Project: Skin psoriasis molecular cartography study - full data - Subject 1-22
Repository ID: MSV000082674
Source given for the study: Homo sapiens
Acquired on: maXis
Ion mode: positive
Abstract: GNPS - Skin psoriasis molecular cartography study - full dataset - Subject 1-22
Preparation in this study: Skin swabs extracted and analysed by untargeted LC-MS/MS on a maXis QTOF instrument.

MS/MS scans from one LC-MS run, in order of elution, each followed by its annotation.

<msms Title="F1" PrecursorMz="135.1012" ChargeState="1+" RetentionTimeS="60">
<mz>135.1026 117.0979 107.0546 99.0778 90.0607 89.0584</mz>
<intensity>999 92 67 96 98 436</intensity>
<label>"C6H15O3+ precursor" "" "" "" "" "C4H9O2+ (loss of C2H6O)"</label>
</msms>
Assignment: C6H15O3+; most likely C6H14O3 as [M+H]+. No structure assigned. Confidence 0.93.
Ranked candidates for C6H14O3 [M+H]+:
  2-(2-Ethoxyethoxy)ethanol, CCOCCOCCO: 0.34
  not listed: 0.66

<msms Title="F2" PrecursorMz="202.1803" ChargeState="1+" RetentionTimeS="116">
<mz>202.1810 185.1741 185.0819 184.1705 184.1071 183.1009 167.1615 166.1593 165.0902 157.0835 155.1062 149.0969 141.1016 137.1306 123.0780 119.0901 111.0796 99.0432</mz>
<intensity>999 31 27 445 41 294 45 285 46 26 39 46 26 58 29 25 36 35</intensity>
<label>"C11H24NO2+ precursor" "" "" "C11H22NO+ (loss of H2O)" "" "" "" "C11H20N+ (loss of 2 H2O)" "" "" "" "" "" "" "" "" "C7H11O+ (loss of C4H13NO)" "C5H7O2+ (loss of C6H17N)"</label>
</msms>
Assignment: C11H24NO2+; most likely C11H23NO2 as [M+H]+. No structure assigned. Confidence 0.99.

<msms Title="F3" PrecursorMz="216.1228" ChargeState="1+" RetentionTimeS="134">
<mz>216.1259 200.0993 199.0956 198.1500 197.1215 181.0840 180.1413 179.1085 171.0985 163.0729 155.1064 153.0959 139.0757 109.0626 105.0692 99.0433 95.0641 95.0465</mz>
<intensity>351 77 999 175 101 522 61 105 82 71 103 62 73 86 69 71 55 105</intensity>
<label>"" "" "C10H15O4+ (loss of NH3)" "" "" "" "" "" "" "" "C9H15O2+ (loss of CH3NO2)" "" "C8H11O2+ (loss of C2H7NO2)" "" "C8H9+ (loss of C2H9NO4)" "C5H7O2+ (loss of C5H11NO2)" "" ""</label>
</msms>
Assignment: The ion is C10H18NO4+. Confidence 0.99.

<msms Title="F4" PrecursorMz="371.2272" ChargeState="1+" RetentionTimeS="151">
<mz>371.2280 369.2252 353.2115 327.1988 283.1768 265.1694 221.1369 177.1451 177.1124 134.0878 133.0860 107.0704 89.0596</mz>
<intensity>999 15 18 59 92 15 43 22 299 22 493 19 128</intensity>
<label>"C16H35O9+ precursor" "" "" "C14H31O8+ (loss of C2H4O)" "C12H27O7+ (loss of C4H8O2)" "" "C10H21O5+ (loss of C6H14O4)" "" "C8H17O4+ (loss of C8H18O5)" "" "C6H13O3+" "" "C4H9O2+"</label>
</msms>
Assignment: The ion is C16H35O9+. Class: Organooxygen compounds. Confidence 1.00.

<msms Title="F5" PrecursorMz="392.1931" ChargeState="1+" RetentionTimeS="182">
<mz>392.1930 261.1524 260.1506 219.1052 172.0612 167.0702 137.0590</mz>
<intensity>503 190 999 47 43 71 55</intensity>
<label>"C18H26N5O5+ precursor" "" "C13H18N5O+ (loss of C5H8O4)" "" "" "C9H11O3+" "C8H9O2+"</label>
</msms>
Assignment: C18H26N5O5+; most likely C18H25N5O5 as [M+H]+. No structure assigned. Class: Purine nucleosides. Confidence 0.95.
Ranked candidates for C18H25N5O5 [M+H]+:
  CCCCCC(O)c1cnc2c3ncn(C4OC(CO)C(O)C4O)c3ncn12 (in silico): 0.19
  CCCCCC(O)C#Cc1nc(N)c2ncn(C3OC(CO)C(O)C3O)c2n1: 0.12
  not listed: 0.69

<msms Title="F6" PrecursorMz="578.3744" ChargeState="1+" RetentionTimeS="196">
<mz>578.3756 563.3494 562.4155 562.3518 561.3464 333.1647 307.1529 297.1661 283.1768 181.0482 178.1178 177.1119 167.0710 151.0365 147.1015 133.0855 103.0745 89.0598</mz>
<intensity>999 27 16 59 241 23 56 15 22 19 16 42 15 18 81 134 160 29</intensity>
<label>"C25H56NO13+ precursor" "" "" "" "C25H53O13+ (loss of NH3)" "" "C17H23O5+" "" "" "C9H9O4+" "" "C8H17O4+" "C9H11O3+" "" "C7H15O3+" "C6H13O3+" "C5H11O2+" "C4H9O2+"</label>
</msms>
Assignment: C25H56NO13+; most likely C25H52O13 as [M+NH4]+. No structure assigned. Confidence 0.91.
Ranked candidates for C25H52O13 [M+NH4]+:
  COCCOCCOCCOCCOCCOCCOCCOCCOCCOCCOCCOCCO: 0.53
  not listed: 0.47

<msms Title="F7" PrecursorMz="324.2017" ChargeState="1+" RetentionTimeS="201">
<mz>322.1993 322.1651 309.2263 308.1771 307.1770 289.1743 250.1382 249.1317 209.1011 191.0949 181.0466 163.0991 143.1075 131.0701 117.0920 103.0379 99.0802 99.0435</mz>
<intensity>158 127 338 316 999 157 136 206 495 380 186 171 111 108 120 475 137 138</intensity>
<label>"" "" "" "" "C14H27O7+ (loss of NH3)" "" "" "C11H21O6+ (loss of C3H9NO)" "C8H17O6+ (loss of C6H13NO)" "C11H13NO2+•" "" "C10H13NO+•" "C8H15O2+ (loss of C6H15NO5)" "C6H11O3+ (loss of C8H19NO4)" "C6H13O2+" "C4H7O3+" "C6H11O+" "C5H7O2+"</label>
</msms>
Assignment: The ion is C14H30NO7+. Confidence 0.99.

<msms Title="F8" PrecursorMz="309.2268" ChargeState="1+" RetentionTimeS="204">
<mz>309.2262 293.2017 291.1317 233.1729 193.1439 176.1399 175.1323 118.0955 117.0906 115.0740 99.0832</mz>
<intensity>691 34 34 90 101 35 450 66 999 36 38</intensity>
<label>"C15H33O6+ precursor" "" "" "C12H25O4+ (loss of C3H8O2)" "C9H21O4+ (loss of C6H12O2)" "" "C9H19O3+ (loss of C6H14O3)" "" "C6H13O2+ (loss of C9H20O4)" "" ""</label>
</msms>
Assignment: C15H33O6+; most likely C15H32O6 as [M+H]+. No structure assigned. Class: Organooxygen compounds. Confidence 0.97.
Ranked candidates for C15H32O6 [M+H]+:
  PPG (5), CC(O)COC(C)COC(C)COC(C)COC(C)CO: 0.20
  OCCCOCCCOCCCOCCCOCCCO: 0.10
  CC(O)COCC(C)OC(C)COCC(C)OC(C)CO: 0.08
  CC(O)COC(C)COCC(C)OCC(C)OCC(C)O: 0.05
  CC(O)COCC(C)OCC(C)OCC(C)OCC(C)O (in silico): 0.03
  not listed: 0.54

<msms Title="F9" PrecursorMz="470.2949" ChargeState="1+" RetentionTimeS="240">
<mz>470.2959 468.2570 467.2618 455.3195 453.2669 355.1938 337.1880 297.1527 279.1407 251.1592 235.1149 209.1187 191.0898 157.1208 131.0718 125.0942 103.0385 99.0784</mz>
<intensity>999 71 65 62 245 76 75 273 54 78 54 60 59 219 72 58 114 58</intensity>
<label>"C21H44NO10+ precursor" "" "" "" "C21H41O10+ (loss of NH3)" "C15H31O9+ (loss of C6H13NO)" "C18H27NO5+•" "C12H25O8+ (loss of C9H19NO2)" "" "" "" "C15H15N+•" "C8H15O5+" "" "" "" "C4H7O3+" ""</label>
</msms>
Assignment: The ion is C21H44NO10+. Confidence 0.94.

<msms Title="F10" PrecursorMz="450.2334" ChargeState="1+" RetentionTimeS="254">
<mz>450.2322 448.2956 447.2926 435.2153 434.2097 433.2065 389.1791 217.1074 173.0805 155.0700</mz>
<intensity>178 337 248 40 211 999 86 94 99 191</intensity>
<label>"C20H36NO10+ precursor" "" "" "" "" "C20H33O10+ (loss of NH3)" "C18H29O9+ (loss of C2H7NO)" "C10H17O5+" "C8H13O4+" "C8H11O3+"</label>
</msms>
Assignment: C20H36NO10+; most likely C20H32O10 as [M+NH4]+. No structure assigned. Class: Carboxylic acids and derivatives. Confidence 0.95.
Ranked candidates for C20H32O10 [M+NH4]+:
  1,4,7,14,17,20-hexaoxacyclohexacosane-8,13,21,26-tetrone, O=C1CCCCC(=O)OCCOCCOC(=O)CCCCC(=O)OCCOCCO1: 0.50
  not listed: 0.50

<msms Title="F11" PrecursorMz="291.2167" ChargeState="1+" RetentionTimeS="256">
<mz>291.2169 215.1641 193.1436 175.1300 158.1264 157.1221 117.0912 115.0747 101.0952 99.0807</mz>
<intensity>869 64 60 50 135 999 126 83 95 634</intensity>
<label>"C15H31O5+ precursor" "C12H23O3+ (loss of C3H8O2)" "C9H21O4+ (loss of C6H10O)" "" "" "C9H17O2+ (loss of C6H14O3)" "C6H13O2+ (loss of C9H18O3)" "C6H11O2+ (loss of C9H20O3)" "C6H13O+ (loss of C9H18O4)" "C6H11O+ (loss of C9H20O4)"</label>
</msms>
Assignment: The ion is C15H31O5+. Class: Organooxygen compounds. Confidence 0.99.

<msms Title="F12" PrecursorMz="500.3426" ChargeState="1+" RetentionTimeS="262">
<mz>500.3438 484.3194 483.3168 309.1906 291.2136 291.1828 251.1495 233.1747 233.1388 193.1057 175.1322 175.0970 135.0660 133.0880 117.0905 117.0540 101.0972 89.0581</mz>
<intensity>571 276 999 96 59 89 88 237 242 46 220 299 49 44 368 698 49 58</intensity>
<label>"C23H50NO10+ precursor" "" "C23H47O10+ (loss of NH3)" "C14H29O7+ (loss of C9H21NO3)" "" "" "C11H23O6+" "C12H25O4+" "C11H21O5+" "C8H17O5+" "C9H19O3+" "C8H15O4+" "C5H11O4+" "" "C6H13O2+" "C5H9O3+" "C6H13O+" ""</label>
</msms>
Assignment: The ion is C23H50NO10+. This ion alone may not settle the call. Confidence 0.91.

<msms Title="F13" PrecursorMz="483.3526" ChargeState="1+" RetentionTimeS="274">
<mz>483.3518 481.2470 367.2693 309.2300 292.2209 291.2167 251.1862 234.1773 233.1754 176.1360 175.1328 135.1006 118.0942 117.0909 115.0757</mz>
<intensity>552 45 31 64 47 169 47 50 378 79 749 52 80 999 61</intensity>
<label>"C24H51O9+ precursor" "" "" "" "" "C15H31O5+ (loss of C9H20O4)" "C12H27O5+" "" "C12H25O4+" "" "C9H19O3+" "C6H15O3+" "" "C6H13O2+" "C6H11O2+"</label>
</msms>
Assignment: The ion is C24H51O9+. Class: Organooxygen compounds. Confidence 1.00.

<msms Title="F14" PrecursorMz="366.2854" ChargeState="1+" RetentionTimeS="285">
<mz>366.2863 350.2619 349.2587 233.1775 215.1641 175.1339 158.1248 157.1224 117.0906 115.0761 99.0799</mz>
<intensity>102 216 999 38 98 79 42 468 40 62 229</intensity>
<label>"C18H40NO6+ precursor" "" "C18H37O6+ (loss of NH3)" "" "" "C9H19O3+ (loss of C9H21NO3)" "" "C9H17O2+" "" "C6H11O2+" "C6H11O+"</label>
</msms>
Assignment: C18H40NO6+; most likely C18H36O6 as [M+NH4]+. No structure assigned. Confidence 0.98.
Ranked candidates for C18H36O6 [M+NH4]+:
  CC1COC(C)COC(C)COC(C)COC(C)COC(C)CO1: 0.09
  1,5,9,13,17,21-hexaoxacyclotetracosane, C1COCCCOCCCOCCCOCCCOCCCOC1: 0.04
  C=CCOCC(C)OCC(C)OCC(C)OCC(C)OCC(C)O: 0.03
  not listed: 0.84

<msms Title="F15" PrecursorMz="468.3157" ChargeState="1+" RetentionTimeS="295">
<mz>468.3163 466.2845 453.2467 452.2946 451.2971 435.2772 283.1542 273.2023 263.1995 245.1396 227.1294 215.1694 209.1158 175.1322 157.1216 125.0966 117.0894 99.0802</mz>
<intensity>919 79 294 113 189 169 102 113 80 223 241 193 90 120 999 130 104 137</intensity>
<label>"C22H46NO9+ precursor" "" "" "" "" "" "" "" "" "C12H21O5+" "C15H17NO+•" "" "C12H17O3+" "C9H19O3+" "C9H17O2+" "C8H13O+" "" "C6H11O+"</label>
</msms>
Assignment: The ion is C22H46NO9+. Confidence 0.99.

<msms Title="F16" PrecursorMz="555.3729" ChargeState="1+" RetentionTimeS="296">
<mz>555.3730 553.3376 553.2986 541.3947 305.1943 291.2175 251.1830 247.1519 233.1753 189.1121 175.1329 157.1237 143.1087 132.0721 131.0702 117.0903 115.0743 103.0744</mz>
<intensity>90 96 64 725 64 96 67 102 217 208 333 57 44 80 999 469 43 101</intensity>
<label>"C27H55O11+ precursor" "" "" "" "C15H29O6+" "C15H31O5+" "" "C12H23O5+" "C12H25O4+" "C9H17O4+" "C9H19O3+" "" "" "" "C6H11O3+" "C6H13O2+" "C6H11O2+" "C5H11O2+"</label>
</msms>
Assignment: C27H55O11+; most likely C27H54O11 as [M+H]+. No structure assigned. Confidence 0.94.
Ranked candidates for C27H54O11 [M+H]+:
  CC(O)COC(C)COC(C)COC(C)COC(C)COC(C)COC(C)COC(C)COCCC(=O)O: 0.11
  CC(O)COC(C)COC(C)COC(C)COC(C)COC(C)COC(C)COC(C)COC(C)C(=O)O (in silico): 0.05
  CC(O)COC(C)COC(C)COC(C)C(=O)OC(C)COC(C)COC(C)COC(C)COC(C)CO: 0.04
  not listed: 0.80

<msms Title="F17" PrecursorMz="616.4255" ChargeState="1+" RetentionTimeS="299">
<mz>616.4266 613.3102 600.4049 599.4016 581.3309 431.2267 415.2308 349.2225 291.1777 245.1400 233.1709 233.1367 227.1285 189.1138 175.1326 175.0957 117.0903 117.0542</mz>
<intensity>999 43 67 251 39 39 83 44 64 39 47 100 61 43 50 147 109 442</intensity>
<label>"C29H62NO12+ precursor" "" "" "C29H59O12+ (loss of NH3)" "" "" "" "" "C14H27O6+" "" "" "C11H21O5+" "C12H19O4+" "" "C9H19O3+" "C8H15O4+" "C6H13O2+" "C5H9O3+"</label>
</msms>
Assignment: C29H62NO12+; most likely C29H58O12 as [M+NH4]+. No structure assigned. Confidence 0.96.

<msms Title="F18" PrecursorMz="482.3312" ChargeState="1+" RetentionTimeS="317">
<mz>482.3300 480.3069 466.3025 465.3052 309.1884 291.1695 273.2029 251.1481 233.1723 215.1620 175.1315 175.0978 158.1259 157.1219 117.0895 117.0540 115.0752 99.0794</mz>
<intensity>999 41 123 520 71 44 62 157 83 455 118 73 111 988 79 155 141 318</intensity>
<label>"C23H48NO9+ precursor" "" "C22H44NO9+ (loss of CH4)" "C23H45O9+ (loss of NH3)" "C14H29O7+ (loss of C9H19NO2)" "" "" "C11H23O6+" "" "" "C9H19O3+" "" "" "C9H17O2+" "" "C5H9O3+" "C6H11O2+" "C6H11O+"</label>
</msms>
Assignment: C23H48NO9+; most likely C23H44O9 as [M+NH4]+. No structure assigned. Confidence 0.96.
Ranked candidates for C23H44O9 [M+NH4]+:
  C=CCOCC(C)OCC(C)OCC(C)OCC(C)OCC(C)OCC(C)OCC(=O)O (in silico): 0.11
  not listed: 0.89

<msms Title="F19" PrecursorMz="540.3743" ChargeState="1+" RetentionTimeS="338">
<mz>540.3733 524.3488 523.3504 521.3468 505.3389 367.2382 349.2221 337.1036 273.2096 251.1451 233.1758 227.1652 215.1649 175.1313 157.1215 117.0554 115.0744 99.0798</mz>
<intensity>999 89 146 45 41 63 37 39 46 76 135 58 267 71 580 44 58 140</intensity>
<label>"C26H54NO10+ precursor" "" "C26H51O10+ (loss of NH3)" "" "C26H49O9+ (loss of H2O + NH3)" "" "C17H33O7+ (loss of C9H21NO3)" "" "" "" "C12H25O4+" "C13H23O3+" "C12H23O3+" "C9H19O3+" "C9H17O2+" "C5H9O3+" "C6H11O2+" "C6H11O+"</label>
</msms>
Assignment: C26H54NO10+; most likely C26H50O10 as [M+NH4]+. No structure assigned. Class: Carboxylic acids and derivatives. Confidence 0.96.

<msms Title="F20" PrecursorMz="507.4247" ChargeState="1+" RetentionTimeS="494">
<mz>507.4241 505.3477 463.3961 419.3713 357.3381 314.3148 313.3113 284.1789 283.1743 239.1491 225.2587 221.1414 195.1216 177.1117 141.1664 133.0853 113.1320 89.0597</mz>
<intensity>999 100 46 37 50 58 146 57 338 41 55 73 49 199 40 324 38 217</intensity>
<label>"C28H59O7+ precursor" "" "C26H55O6+ (loss of C2H4O)" "C24H51O5+ (loss of C4H8O2)" "C22H45O3+ (loss of C6H14O4)" "" "C20H41O2+ (loss of C8H18O5)" "" "C12H27O7+" "C10H23O6+" "C16H33+" "" "C8H19O5+" "" "" "" "C8H17+" ""</label>
</msms>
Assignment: C28H59O7+; most likely C28H58O7 as [M+H]+. No structure assigned. Class: Organooxygen compounds. Confidence 0.95.
Ranked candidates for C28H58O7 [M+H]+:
  CCCCCCCCCCCCCCCCOCCOCCOCCOCCOCCOCCO: 0.38
  not listed: 0.62
